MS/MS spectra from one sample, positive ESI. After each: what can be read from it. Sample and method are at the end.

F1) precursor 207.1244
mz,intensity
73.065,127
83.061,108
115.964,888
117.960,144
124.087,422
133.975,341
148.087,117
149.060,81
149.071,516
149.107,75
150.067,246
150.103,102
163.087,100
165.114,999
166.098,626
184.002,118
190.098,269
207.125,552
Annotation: Ion formula C10H15N4O+; adduct and structure open. Elutes at 6.5 min.
Peak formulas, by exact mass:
73.065 C4H9O+
83.061 C4H7N2+
124.087 C6H10N3+
148.087 C8H10N3+
149.071 C8H9N2O+
149.107 C9H13N2+
150.067 C7H8N3O+
150.103 C8H12N3+
163.087 C9H11N2O+
165.114 C8H13N4+
166.098 C8H12N3O+
190.098 C10H12N3O+
207.125 precursor

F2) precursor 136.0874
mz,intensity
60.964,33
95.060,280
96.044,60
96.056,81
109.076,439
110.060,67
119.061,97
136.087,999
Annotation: Ion formula C7H10N3+; adduct and structure open. Elutes at 6.6 min.
Peak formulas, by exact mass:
95.060 C5H7N2+
96.056 C4H6N3+
109.076 C6H9N2+
119.061 C7H7N2+
136.087 precursor

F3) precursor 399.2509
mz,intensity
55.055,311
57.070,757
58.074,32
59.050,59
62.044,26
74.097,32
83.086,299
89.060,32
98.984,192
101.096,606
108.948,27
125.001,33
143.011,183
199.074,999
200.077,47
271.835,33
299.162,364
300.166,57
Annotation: Tri(butoxyethyl)phosphate, CCCCOCCOP(=O)(OCCOCCCC)OCCOCCCC; C18H39O7P, [M+H]+. No standard was run. Class: Organic phosphoric acids and derivatives. Elutes at 6.5 min.
Chance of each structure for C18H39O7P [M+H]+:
Tri(butoxyethyl)phosphate, CCCCOCCOP(=O)(OCCOCCCC)OCCOCCCC (97%)
not listed (3%)
Peak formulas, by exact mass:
55.055 C4H7+
57.070 C4H9+ (piece *CCCC)
59.050 C3H7O+
83.086 C6H11+
98.984 H4O4P+
101.096 C6H13O+ (piece *CCOCCCC)
143.011 C2H8O5P+
199.074 C6H16O5P+
299.162 C12H28O6P+ (piece *OP(=O)(OCCOCCCC)OCCOCCCC)

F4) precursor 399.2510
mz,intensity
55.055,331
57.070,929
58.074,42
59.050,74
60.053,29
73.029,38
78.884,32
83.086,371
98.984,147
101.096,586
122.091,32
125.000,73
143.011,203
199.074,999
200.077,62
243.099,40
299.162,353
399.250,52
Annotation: Tri(butoxyethyl)phosphate, CCCCOCCOP(=O)(OCCOCCCC)OCCOCCCC; C18H39O7P, [M+H]+. No standard was run. Class: Organic phosphoric acids and derivatives. Elutes at 6.3 min.
Chance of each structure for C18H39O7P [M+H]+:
Tri(butoxyethyl)phosphate, CCCCOCCOP(=O)(OCCOCCCC)OCCOCCCC (97%)
not listed (3%)
Peak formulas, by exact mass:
55.055 C4H7+
57.070 C4H9+ (piece *CCCC)
59.050 C3H7O+
83.086 C6H11+
98.984 H4O4P+
101.096 C6H13O+ (piece *CCOCCCC)
125.000 C2H6O4P+
143.011 C2H8O5P+
199.074 C6H16O5P+
243.099 C8H20O6P+
299.162 C12H28O6P+ (piece *OP(=O)(OCCOCCCC)OCCOCCCC)
399.250 precursor

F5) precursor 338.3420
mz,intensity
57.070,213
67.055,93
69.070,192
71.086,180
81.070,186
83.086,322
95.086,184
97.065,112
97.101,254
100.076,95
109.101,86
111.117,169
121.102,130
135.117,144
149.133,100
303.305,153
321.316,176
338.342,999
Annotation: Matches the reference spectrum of FA 22:1 amide: C22H43NO, ion [M+H]+. The chain is known only by its carbons and double bonds. Belongs to fatty acid amide. Elutes at 6.4 min.
Peak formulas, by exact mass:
57.070 C4H9+
67.055 C5H7+
69.070 C5H9+
71.086 C5H11+
81.070 C6H9+
83.086 C6H11+
95.086 C7H11+
97.065 C6H9O+
97.101 C7H13+
100.076 C5H10NO+
109.101 C8H13+
111.117 C8H15+
121.102 C9H13+
135.117 C10H15+
149.133 C11H17+
303.305 C22H39+
321.316 C22H41O+
338.342 precursor

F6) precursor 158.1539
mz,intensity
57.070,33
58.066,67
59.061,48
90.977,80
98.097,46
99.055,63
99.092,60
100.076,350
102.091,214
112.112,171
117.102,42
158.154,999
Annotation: C9H20NO+; most likely C9H19NO as [M+H]+. No structure assigned. Elutes at 6.6 min.
Chance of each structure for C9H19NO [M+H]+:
N-nonan-3-ylidenehydroxylamine, CCCCCCC(CC)=NO (10%)
N,N-dibutylformamide, CCCCN(C=O)CCCC (6%)
2,3-dimethyl-2-(2-methylpropyl)-1,3-oxazolidine, CC(C)CC1(C)OCCN1C (3%)
not listed (81%)
Peak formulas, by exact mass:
57.070 C4H9+
58.066 C3H8N+
98.097 C6H12N+
100.076 C5H10NO+
102.091 C5H12NO+
112.112 C7H14N+
158.154 precursor

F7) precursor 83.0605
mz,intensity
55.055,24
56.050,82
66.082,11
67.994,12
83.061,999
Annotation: C4H7N2+; most likely C4H6N2 as [M+H]+. No structure assigned. Class: Azoles. Elutes at 6.5 min.
Chance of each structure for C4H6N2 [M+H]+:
Fomepizole, Cc1cn[nH]c1 (21%)
1-Methylimidazole, Cn1ccnc1 (10%)
2-Methylimidazole, Cc1ncc[nH]1 (9%)
not listed (60%)
Peak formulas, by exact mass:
56.050 C3H6N+
83.061 precursor

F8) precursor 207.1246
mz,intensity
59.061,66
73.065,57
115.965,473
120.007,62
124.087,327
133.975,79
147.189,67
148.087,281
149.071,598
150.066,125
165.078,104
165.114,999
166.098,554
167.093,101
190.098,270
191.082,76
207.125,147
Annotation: Ion formula C10H15N4O+; adduct and structure open. Elutes at 6.3 min.
Peak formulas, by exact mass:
59.061 C2H7N2+
73.065 C4H9O+
124.087 C6H10N3+
148.087 C8H10N3+
149.071 C8H9N2O+
150.066 C7H8N3O+
165.078 C7H9N4O+
165.114 C8H13N4+
166.098 C8H12N3O+
167.093 C7H11N4O+
190.098 C10H12N3O+
207.125 precursor

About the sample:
Sample origin: Mus musculus
Acquired on: Q Exactive
Time: 10 weeks
Material: blood plasma
Study: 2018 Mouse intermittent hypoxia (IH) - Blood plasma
